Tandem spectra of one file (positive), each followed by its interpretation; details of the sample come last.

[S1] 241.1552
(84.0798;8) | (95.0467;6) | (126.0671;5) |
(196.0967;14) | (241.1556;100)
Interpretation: C12H21N2O3+; most likely C12H20N2O3 as [M+H]+. No structure assigned. Elutes at 1.0 min.
Peak assignments: m/z 241.1556 precursor | m/z 196.0967 C10H14NO3+ | m/z 84.0798 C5H10N+

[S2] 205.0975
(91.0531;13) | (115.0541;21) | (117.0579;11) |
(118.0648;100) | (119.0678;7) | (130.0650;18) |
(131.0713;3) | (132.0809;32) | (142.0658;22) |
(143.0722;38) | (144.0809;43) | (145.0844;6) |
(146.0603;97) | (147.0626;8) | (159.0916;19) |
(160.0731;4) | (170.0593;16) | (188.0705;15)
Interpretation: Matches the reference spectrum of Tryptophan. Formula C11H12N2O2, ion [M+H]+, structure NC(Cc1c[nH]c2ccccc12)C(=O)O. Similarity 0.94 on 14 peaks. Elutes at 3.0 min.
Peak assignments: m/z 188.0705 C11H10NO2+ | m/z 170.0593 C11H8NO+ | m/z 159.0916 C10H11N2+ tryptophan immonium | m/z 146.0603 C9H8NO+ | m/z 144.0809 C10H10N+ | m/z 143.0722 C10H9N+• | m/z 142.0658 C10H8N+ | m/z 132.0809 C9H10N+ (piece *Cc1c[nH]c2ccccc12) | m/z 130.0650 C9H8N+ indolylmethyl (quinolinium) | m/z 118.0648 C8H8N+ (piece *c1c[nH]c2ccccc12) | m/z 117.0579 C8H7N+• | m/z 115.0541 C9H7+ | m/z 91.0531 C7H7+

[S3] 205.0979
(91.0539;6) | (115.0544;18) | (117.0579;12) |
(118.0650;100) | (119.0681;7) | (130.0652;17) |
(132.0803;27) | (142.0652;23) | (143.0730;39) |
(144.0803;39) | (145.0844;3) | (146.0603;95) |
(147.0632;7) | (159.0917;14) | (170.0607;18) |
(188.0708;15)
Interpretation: C11H12N2O2, seen as [M+H]+. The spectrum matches Tryptophan, NC(Cc1c[nH]c2ccccc12)C(=O)O (MSI level 2). Class: Organoheterocyclic compounds / Indoles and derivatives. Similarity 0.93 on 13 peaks. Elutes at 3.0 min.
Peak assignments: m/z 188.0708 C11H10NO2+ | m/z 170.0607 C11H8NO+ | m/z 159.0917 C10H11N2+ tryptophan immonium | m/z 146.0603 C9H8NO+ | m/z 144.0803 C10H10N+ | m/z 143.0730 C10H9N+• | m/z 142.0652 C10H8N+ | m/z 132.0803 C9H10N+ (piece *Cc1c[nH]c2ccccc12) | m/z 130.0652 C9H8N+ indolylmethyl (quinolinium) | m/z 118.0650 C8H8N+ (piece *c1c[nH]c2ccccc12) | m/z 117.0579 C8H7N+• | m/z 115.0544 C9H7+ | m/z 91.0539 C7H7+

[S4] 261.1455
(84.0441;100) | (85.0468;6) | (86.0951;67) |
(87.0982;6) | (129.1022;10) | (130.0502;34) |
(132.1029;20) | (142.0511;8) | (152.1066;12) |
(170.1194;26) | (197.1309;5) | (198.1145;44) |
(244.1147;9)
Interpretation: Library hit: gamma-Glutamylleucine; C11H20N2O5; [M+H]+; C(C)(C)CC(N=C(O)CCC(N)C(=O)O)C(=O)O. Regioisomers cannot be ruled out by MS2. Compound class: Carboxylic acids and derivatives. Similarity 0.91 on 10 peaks. Elutes at 3.1 min.
Peak assignments: m/z 152.1066 C9H14NO+ | m/z 132.1029 C6H14NO2+ | m/z 130.0502 C5H8NO3+ | m/z 84.0441 C4H6NO+

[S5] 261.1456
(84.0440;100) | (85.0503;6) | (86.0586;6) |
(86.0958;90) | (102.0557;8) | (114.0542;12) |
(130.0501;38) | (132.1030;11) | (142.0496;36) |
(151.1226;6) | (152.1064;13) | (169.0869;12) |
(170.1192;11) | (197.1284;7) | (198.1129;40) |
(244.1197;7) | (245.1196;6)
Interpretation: C11H20N2O5, seen as [M+H]+. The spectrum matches gamma-Glutamylleucine, CC(C)CC(N=C(O)CCC(N)C(=O)O)C(=O)O (MSI level 2). No standard was run, so an isomer is possible. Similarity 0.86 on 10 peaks. Elutes at 3.3 min.
Peak assignments: m/z 198.1129 C10H16NO3+ | m/z 197.1284 C10H17N2O2+ | m/z 152.1064 C9H14NO+ | m/z 142.0496 C6H8NO3+ | m/z 132.1030 C6H14NO2+ | m/z 130.0501 C5H8NO3+ | m/z 114.0542 C5H8NO2+ | m/z 86.0958 C5H12N+ | m/z 84.0440 C4H6NO+

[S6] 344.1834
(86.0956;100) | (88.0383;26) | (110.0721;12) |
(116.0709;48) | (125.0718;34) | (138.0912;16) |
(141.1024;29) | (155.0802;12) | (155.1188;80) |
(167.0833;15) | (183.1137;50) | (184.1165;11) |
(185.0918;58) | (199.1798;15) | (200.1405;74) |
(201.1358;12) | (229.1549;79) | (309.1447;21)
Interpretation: C15H26N3O6+; most likely C15H25N3O6 as [M+H]+. No structure assigned. Elutes at 3.5 min.
Peak assignments: m/z 309.1447 C15H21N2O5+ | m/z 229.1549 C11H21N2O3+ | m/z 199.1798 C11H23N2O+ | m/z 185.0918 C8H13N2O3+ | m/z 183.1137 C9H15N2O2+ | m/z 155.1188 C8H15N2O+ | m/z 141.1024 C7H13N2O+ | m/z 138.0912 C8H12NO+ | m/z 125.0718 C6H9N2O+ | m/z 116.0709 C5H10NO2+ | m/z 110.0721 C5H8N3+ | m/z 88.0383 C3H6NO2+ | m/z 86.0956 C5H12N+

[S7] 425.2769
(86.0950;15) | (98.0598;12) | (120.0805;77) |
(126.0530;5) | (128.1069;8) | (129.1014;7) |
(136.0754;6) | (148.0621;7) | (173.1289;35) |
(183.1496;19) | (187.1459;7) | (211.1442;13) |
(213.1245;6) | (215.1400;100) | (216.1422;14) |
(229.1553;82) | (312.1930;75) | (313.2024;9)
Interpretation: C21H37N4O5+; most likely C21H36N4O5 as [M+H]+. No structure assigned. Elutes at 3.8 min.
Ranked candidates for C21H36N4O5 [M+H]+: CCC(C)C(N)C(=O)N1CCCC1C(=O)N1CCCC1C(=O)NC(C(=O)O)C(C)C (in silico) (0.08) | CC(C)CC(N)C(=O)N1CCCC1C(=O)N1CCCC1C(=O)NC(C(=O)O)C(C)C (in silico) (0.05) | none of these (0.87)
Peak assignments: m/z 312.1930 C15H26N3O4+ | m/z 229.1553 C11H21N2O3+ | m/z 215.1400 C10H19N2O3+ | m/z 213.1245 C10H17N2O3+ | m/z 211.1442 C11H19N2O2+ | m/z 183.1496 C10H19N2O+ | m/z 173.1289 C8H17N2O2+ | m/z 136.0754 C8H10NO+ | m/z 129.1014 C6H13N2O+ | m/z 128.1069 C7H14NO+ | m/z 120.0805 C8H10N+ | m/z 98.0598 C5H8NO+

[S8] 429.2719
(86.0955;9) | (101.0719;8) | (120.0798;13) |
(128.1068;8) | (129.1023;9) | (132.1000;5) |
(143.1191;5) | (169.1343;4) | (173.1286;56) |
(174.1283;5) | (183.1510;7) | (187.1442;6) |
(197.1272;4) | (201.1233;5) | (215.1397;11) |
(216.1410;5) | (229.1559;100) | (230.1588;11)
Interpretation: C20H37N4O6+; most likely C20H36N4O6 as [M+H]+. No structure assigned. Elutes at 3.9 min.
Ranked candidates for C20H36N4O6 [M+H]+: CCC(C)C(NC(=O)C1CCCN1C(=O)C(NC(=O)C(N)C(C)O)C(C)C)C(=O)O (in silico) (0.07) | CC(C)CC(NC(=O)C1CCCN1C(=O)C(NC(=O)C(N)C(C)O)C(C)C)C(=O)O (in silico) (0.06) | none of these (0.87)
Peak assignments: m/z 229.1559 C11H21N2O3+ | m/z 215.1397 C10H19N2O3+ | m/z 201.1233 C9H17N2O3+ | m/z 197.1272 C10H17N2O2+ | m/z 187.1442 C9H19N2O2+ | m/z 174.1283 C12H16N+ | m/z 173.1286 C8H17N2O2+ | m/z 143.1191 C7H15N2O+ | m/z 129.1023 C6H13N2O+ | m/z 128.1068 C7H14NO+ | m/z 120.0798 C8H10N+ | m/z 101.0719 C4H9N2O+ | m/z 86.0955 C5H12N+

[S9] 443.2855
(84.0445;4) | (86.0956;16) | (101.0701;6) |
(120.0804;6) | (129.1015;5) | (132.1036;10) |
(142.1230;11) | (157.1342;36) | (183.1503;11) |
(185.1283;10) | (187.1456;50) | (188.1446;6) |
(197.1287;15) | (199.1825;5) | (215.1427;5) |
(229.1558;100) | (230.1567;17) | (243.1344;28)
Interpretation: C21H39N4O6+; most likely C21H38N4O6 as [M+H]+. No structure assigned. Elutes at 4.1 min.
Peak assignments: m/z 243.1344 C11H19N2O4+ | m/z 229.1558 C11H21N2O3+ | m/z 215.1427 C15H19O+ | m/z 197.1287 C10H17N2O2+ | m/z 188.1446 C13H18N+ | m/z 185.1283 C9H17N2O2+ | m/z 183.1503 C10H19N2O+ | m/z 157.1342 C8H17N2O+ | m/z 142.1230 C8H16NO+ | m/z 129.1015 C6H13N2O+ | m/z 120.0804 C8H10N+ | m/z 101.0701 C4H9N2O+ | m/z 86.0956 C5H12N+ | m/z 84.0445 C4H6NO+

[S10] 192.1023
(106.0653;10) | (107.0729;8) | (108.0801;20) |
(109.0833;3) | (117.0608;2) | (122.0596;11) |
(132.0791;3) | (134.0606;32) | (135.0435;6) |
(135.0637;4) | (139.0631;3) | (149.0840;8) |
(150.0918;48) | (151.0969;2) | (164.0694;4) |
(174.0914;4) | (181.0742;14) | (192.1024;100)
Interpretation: The ion is C11H14NO2+. Class: Pyridines and derivatives. Elutes at 4.1 min.
Peak assignments: m/z 192.1024 precursor | m/z 174.0914 C11H12NO+ | m/z 150.0918 C9H12NO+ | m/z 149.0840 C9H11NO+• | m/z 135.0435 C8H7O2+ | m/z 134.0606 C8H8NO+ | m/z 122.0596 C7H8NO+ | m/z 108.0801 C7H10N+ | m/z 107.0729 C7H9N+• | m/z 106.0653 C7H8N+

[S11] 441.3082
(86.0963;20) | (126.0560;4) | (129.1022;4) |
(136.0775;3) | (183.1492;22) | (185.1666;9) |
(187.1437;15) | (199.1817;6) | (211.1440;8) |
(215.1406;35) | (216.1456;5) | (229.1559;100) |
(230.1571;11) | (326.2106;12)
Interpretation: C22H41N4O5+; most likely C22H40N4O5 as [M+H]+. No structure assigned. Elutes at 4.2 min.
Peak assignments: m/z 326.2106 C21H28NO2+ | m/z 229.1559 C11H21N2O3+ | m/z 215.1406 C10H19N2O3+ | m/z 211.1440 C11H19N2O2+ | m/z 199.1817 C11H23N2O+ | m/z 187.1437 C9H19N2O2+ | m/z 183.1492 C10H19N2O+ | m/z 86.0963 C5H12N+

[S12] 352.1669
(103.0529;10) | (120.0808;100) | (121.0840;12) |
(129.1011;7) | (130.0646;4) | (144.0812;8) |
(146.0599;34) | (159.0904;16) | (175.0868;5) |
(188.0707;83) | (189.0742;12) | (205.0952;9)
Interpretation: Neutral formula C20H21N3O3 ([M+H]+); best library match H-phe-trp-oh, SMILES c1(CC(NC(=O)C(N)Cc2ccccc2)C(=O)O)c[nH]c2ccccc12. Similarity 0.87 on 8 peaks. Elutes at 4.2 min.
Peak assignments: m/z 188.0707 C11H10NO2+ (piece *C(Cc1c[nH]c2ccccc12)C(=O)O) | m/z 175.0868 C10H11N2O+ | m/z 146.0599 C9H8NO+ | m/z 130.0646 C9H8N+ indolylmethyl (quinolinium) | m/z 120.0808 C8H10N+ phenylalanine immonium

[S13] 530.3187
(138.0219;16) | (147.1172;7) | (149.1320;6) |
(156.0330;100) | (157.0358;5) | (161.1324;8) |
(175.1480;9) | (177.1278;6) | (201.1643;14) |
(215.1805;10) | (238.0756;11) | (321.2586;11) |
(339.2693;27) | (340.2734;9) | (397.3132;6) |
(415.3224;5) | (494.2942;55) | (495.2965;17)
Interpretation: Level 3: related to the [M+H]+ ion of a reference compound, CC(CCC(=O)NC(CCS(=O)(=O)O)C(=O)O)C1CCC2C3C(O)CC4CC(O)CCC4(C)C3CCC12C, with -CO (-27.9949 Da). Formula C27H47NO7S, [M+H]+. Elutes at 4.9 min.
Peak assignments: m/z 494.2942 C27H44NO5S+ | m/z 321.2586 C24H33+ | m/z 238.0756 C8H16NO5S+ | m/z 215.1805 C16H23+ | m/z 201.1643 C15H21+ | m/z 177.1278 C12H17O+ | m/z 175.1480 C13H19+ | m/z 161.1324 C12H17+ | m/z 156.0330 C3H10NO4S+ | m/z 149.1320 C11H17+ | m/z 147.1172 C11H15+ | m/z 138.0219 C3H8NO3S+

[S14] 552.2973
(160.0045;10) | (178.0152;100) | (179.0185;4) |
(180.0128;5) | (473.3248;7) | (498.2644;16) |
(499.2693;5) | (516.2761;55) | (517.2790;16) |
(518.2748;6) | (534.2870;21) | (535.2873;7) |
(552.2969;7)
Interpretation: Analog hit: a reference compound | CC(CCC(=O)NC(CCS(=O)(=O)O)C(=O)O)C1CCC2C3C(O)CC4CC(O)CCC4(C)C3CCC12C | [M+Na]+ | delta -27.9949 | -CO. So [M+Na]+ of C27H47NO7S. The scaffold is a hypothesis. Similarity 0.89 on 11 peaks. Elutes at 5.0 min.
Peak assignments: m/z 552.2969 precursor | m/z 534.2870 C27H45NNaO6S+ | m/z 178.0152 C3H9NNaO4S+ | m/z 160.0045 C3H7NNaO3S+

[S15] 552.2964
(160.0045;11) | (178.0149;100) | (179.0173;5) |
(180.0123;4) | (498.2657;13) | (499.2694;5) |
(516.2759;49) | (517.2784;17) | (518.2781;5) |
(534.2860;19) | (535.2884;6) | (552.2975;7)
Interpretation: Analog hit: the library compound | CC(CCC(=O)NC(CCS(=O)(=O)O)C(=O)O)C1CCC2C3C(O)CC4CC(O)CCC4(C)C3CCC12C | [M+Na]+ | delta -27.9949 | -CO. So [M+Na]+ of C27H47NO7S. The link is tentative. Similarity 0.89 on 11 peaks. Elutes at 5.0 min.
Peak assignments: m/z 552.2975 precursor | m/z 534.2860 C27H45NNaO6S+ | m/z 178.0149 C3H9NNaO4S+ | m/z 160.0045 C3H7NNaO3S+

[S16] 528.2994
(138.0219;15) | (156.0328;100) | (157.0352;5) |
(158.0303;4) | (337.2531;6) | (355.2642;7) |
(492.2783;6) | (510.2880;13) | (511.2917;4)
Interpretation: C27H46NO7S+; most likely C27H45NO7S as [M+H]+. No structure assigned. Class: Steroids and steroid derivatives. Elutes at 5.1 min.
Ranked candidates for C27H45NO7S [M+H]+: CC(CCC(=O)NC(CO)CS(=O)(=O)O)C1CCC2C3C(=O)CC4CC(O)CCC4(C)C3CCC12C (in silico) (0.20) | none of these (0.80)
Peak assignments: m/z 510.2880 C27H44NO6S+ | m/z 492.2783 C27H42NO5S+ | m/z 337.2531 C24H33O+ | m/z 156.0328 C3H10NO4S+ | m/z 138.0219 C3H8NO3S+

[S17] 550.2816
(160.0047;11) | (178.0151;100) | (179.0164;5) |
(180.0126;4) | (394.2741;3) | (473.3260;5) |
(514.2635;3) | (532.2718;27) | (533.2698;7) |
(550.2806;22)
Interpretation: C27H45NNaO7S+; most likely C27H45NO7S as [M+Na]+. No structure assigned. Elutes at 5.1 min.
Ranked candidates for C27H45NO7S [M+Na]+: CC(CCC(=O)NC(CO)CS(=O)(=O)O)C1CCC2C3C(O)CC4CC(=O)CCC4(C)C3CCC12C (in silico) (0.14) | none of these (0.86)
Peak assignments: m/z 550.2806 precursor | m/z 532.2718 C27H43NNaO6S+ | m/z 178.0151 C3H9NNaO4S+ | m/z 160.0047 C3H7NNaO3S+

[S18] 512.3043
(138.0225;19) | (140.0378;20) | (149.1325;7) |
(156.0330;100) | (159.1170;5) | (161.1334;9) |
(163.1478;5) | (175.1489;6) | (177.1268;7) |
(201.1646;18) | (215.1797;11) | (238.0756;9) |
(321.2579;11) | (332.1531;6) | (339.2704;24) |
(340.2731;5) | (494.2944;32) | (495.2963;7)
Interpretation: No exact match. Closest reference: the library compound, CC(CCC(=O)NC(CCS(=O)(=O)O)C(=O)O)C1CCC2C3C(O)CC4CC(O)CCC4(C)C3CCC12C ([M+H-H2O]+ 540.2990), shifted by -27.9949 (-CO). That gives C27H46NO6S+. The link is tentative. Elutes at 5.3 min.
Peak assignments: m/z 494.2944 C27H44NO5S+ | m/z 332.1531 C15H26NO5S+ | m/z 321.2579 C24H33+ | m/z 238.0756 C8H16NO5S+ | m/z 215.1797 C16H23+ | m/z 201.1646 C15H21+ | m/z 177.1268 C12H17O+ | m/z 175.1489 C13H19+ | m/z 163.1478 C12H19+ | m/z 161.1334 C12H17+ | m/z 159.1170 C12H15+ | m/z 156.0330 C3H10NO4S+ | m/z 149.1325 C11H17+ | m/z 138.0225 C3H8NO3S+

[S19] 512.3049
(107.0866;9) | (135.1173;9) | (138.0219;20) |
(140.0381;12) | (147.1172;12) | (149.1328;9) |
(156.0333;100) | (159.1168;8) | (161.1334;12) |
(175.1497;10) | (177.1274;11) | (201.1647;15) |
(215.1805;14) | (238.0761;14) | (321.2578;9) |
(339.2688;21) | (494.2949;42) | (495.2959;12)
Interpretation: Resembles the [M+H-H2O]+ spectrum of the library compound (CC(CCC(=O)NC(CCS(=O)(=O)O)C(=O)O)C1CCC2C3C(O)CC4CC(O)CCC4(C)C3CCC12C, m/z 540.2990); the precursor differs by -CO. Ion formula C27H46NO6S+. The formula is firmer than the structure. Elutes at 5.3 min.
Peak assignments: m/z 494.2949 C27H44NO5S+ | m/z 339.2688 C24H35O+ | m/z 321.2578 C24H33+ | m/z 238.0761 C8H16NO5S+ | m/z 215.1805 C16H23+ | m/z 201.1647 C15H21+ | m/z 177.1274 C12H17O+ | m/z 161.1334 C12H17+ | m/z 159.1168 C12H15+ | m/z 156.0333 C3H10NO4S+ | m/z 149.1328 C11H17+ | m/z 147.1172 C11H15+ | m/z 138.0219 C3H8NO3S+ | m/z 135.1173 C10H15+ | m/z 107.0866 C8H11+

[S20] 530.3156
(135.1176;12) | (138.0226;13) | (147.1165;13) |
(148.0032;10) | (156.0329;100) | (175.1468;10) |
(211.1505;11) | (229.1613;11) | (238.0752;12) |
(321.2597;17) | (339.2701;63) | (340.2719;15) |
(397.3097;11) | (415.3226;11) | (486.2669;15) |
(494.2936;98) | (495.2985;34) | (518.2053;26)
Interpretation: Level 3: related to the [M+H]+ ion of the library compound, CC(CCC(=O)NC(CCS(=O)(=O)O)C(=O)O)C1CCC2C3C(O)CC4CC(O)CCC4(C)C3CCC12C, with -CO (-27.9949 Da). Formula C27H47NO7S, [M+H]+. The link is tentative. Elutes at 5.5 min.
Peak assignments: m/z 494.2936 C27H44NO5S+ | m/z 238.0752 C8H16NO5S+ | m/z 229.1613 C13H25OS+ | m/z 211.1505 C13H23S+ | m/z 156.0329 C3H10NO4S+ | m/z 147.1165 C11H15+ | m/z 138.0226 C3H8NO3S+ | m/z 135.1176 C10H15+

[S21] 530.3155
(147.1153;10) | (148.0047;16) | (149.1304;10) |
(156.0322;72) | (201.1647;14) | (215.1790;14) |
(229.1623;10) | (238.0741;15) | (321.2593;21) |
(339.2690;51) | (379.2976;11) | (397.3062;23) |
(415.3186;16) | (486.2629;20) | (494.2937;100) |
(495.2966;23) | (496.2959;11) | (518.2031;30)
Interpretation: C27H48NO7S+; most likely C27H47NO7S as [M+H]+. No structure assigned. Class: Steroids and steroid derivatives. Elutes at 5.5 min.
Ranked candidates for C27H47NO7S [M+H]+: CC(CCC(=O)NC(CO)CS(=O)(=O)O)C1CCC2C3CCC4CC(O)CCC4(C)C3CC(O)C12C (0.13) | CC(CCC(=O)NC(CO)CS(=O)(=O)O)C1CCC2C3C(O)CC4CC(O)CCC4(C)C3CCC12C (in silico) (0.08) | CC(CCC(=O)NCC(O)CS(=O)(=O)O)C1CCC2C3C(O)CC4CC(O)CCC4(C)C3CCC12C (in silico) (0.03) | none of these (0.76)
Peak assignments: m/z 494.2937 C27H44NO5S+ | m/z 486.2629 C25H42O7S+• | m/z 339.2690 C24H35O+ | m/z 238.0741 C8H16NO5S+ | m/z 229.1623 C13H25OS+ | m/z 215.1790 C16H23+ | m/z 201.1647 C15H21+ | m/z 156.0322 C3H10NO4S+

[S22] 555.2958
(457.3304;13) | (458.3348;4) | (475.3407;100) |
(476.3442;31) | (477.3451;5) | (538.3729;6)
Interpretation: C27H48NaO8S+; most likely C27H48O8S as [M+Na]+. No structure assigned. Class: Steroids and steroid derivatives. Elutes at 5.6 min.
Peak assignments: m/z 475.3407 C27H48NaO5+ | m/z 457.3304 C27H46NaO4+

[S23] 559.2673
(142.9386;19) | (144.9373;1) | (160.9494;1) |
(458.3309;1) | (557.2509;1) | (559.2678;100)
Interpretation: Unassigned. Elutes at 5.8 min.

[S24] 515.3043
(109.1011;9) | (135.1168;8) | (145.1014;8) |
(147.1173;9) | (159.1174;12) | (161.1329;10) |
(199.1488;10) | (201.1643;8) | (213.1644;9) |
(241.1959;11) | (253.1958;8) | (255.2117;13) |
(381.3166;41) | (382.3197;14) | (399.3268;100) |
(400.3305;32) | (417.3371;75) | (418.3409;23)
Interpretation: The ion is C27H47O7S+. Elutes at 5.8 min.
Peak assignments: m/z 417.3371 C27H45O3+ | m/z 399.3268 C24H47O2S+ | m/z 381.3166 C24H45OS+ | m/z 255.2117 C19H27+ | m/z 253.1958 C19H25+ | m/z 241.1959 C18H25+ | m/z 213.1644 C16H21+ | m/z 201.1643 C15H21+ | m/z 199.1488 C15H19+ | m/z 161.1329 C12H17+ | m/z 159.1174 C12H15+ | m/z 147.1173 C11H15+ | m/z 145.1014 C11H13+ | m/z 135.1168 C10H15+ | m/z 109.1011 C8H13+

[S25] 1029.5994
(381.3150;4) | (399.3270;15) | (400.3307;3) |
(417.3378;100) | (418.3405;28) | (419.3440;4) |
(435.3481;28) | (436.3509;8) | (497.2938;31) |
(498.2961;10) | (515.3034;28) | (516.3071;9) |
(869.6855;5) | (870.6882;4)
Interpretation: Unassigned. Elutes at 5.8 min.

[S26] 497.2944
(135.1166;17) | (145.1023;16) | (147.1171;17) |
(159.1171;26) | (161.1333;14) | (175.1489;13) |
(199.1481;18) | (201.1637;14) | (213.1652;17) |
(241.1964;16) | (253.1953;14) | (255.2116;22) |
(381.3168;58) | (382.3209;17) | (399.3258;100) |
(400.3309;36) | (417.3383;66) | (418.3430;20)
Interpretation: The ion is C27H45O6S+. Class: Steroids and steroid derivatives. Elutes at 5.8 min.
Peak assignments: m/z 417.3383 C27H45O3+ | m/z 399.3258 C27H43O2+ | m/z 381.3168 C24H45OS+ | m/z 255.2116 C19H27+ | m/z 253.1953 C19H25+ | m/z 241.1964 C18H25+ | m/z 213.1652 C16H21+ | m/z 201.1637 C15H21+ | m/z 199.1481 C15H19+ | m/z 175.1489 C13H19+ | m/z 161.1333 C12H17+ | m/z 159.1171 C12H15+ | m/z 147.1171 C11H15+ | m/z 145.1023 C11H13+ | m/z 135.1166 C10H15+

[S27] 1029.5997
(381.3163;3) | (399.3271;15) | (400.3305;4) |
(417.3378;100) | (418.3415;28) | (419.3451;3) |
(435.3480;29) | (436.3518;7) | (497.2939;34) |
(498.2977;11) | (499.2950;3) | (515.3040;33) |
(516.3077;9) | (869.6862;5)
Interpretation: No annotation. Elutes at 5.8 min.

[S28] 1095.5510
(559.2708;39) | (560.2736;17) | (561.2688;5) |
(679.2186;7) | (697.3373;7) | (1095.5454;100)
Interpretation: No confident match or formula. Elutes at 5.9 min.

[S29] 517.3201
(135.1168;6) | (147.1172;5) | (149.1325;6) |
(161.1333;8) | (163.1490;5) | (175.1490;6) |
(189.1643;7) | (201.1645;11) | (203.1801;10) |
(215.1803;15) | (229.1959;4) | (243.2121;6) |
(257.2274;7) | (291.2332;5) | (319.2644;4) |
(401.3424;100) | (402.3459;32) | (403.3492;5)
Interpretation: C27H49O7S+; most likely C27H48O7S as [M+H]+. No structure assigned. Class: Steroids and steroid derivatives. Elutes at 6.1 min.
Ranked candidates for C27H48O7S [M+H]+: CC(CO)CCCC(C)C1CCC2C3C(O)CC4C(O)C(OS(=O)(=O)O)CCC4(C)C3CCC12C (0.07) | CC(CCCC(CO)COS(=O)(=O)O)C1CCC2C3C(O)CC4CC(O)CCC4(C)C3CCC12C (in silico) (0.07) | CC(CCCC(C)C1CCC2C3C(O)CC4C(O)C(O)CCC4(C)C3CCC12C)COS(=O)(=O)O (0.05) | none of these (0.81)
Peak assignments: m/z 401.3424 C24H49O2S+ | m/z 257.2274 C19H29+ | m/z 243.2121 C18H27+ | m/z 229.1959 C17H25+ | m/z 215.1803 C16H23+ | m/z 203.1801 C15H23+ | m/z 201.1645 C15H21+ | m/z 189.1643 C14H21+ | m/z 175.1490 C13H19+ | m/z 163.1490 C12H19+ | m/z 161.1333 C12H17+ | m/z 149.1325 C11H17+ | m/z 147.1172 C11H15+ | m/z 135.1168 C10H15+

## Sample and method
Source: Kyphosus hawaiiensis
MS platform: maXis
Preparation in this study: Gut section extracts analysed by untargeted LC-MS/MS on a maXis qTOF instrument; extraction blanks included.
Setting: farmed
Material: gut (foregut or midgut)
Treatment: Sargassum diet
Dataset: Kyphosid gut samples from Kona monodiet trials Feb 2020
Keywords: fish, seaweed, digestion, metabolomics
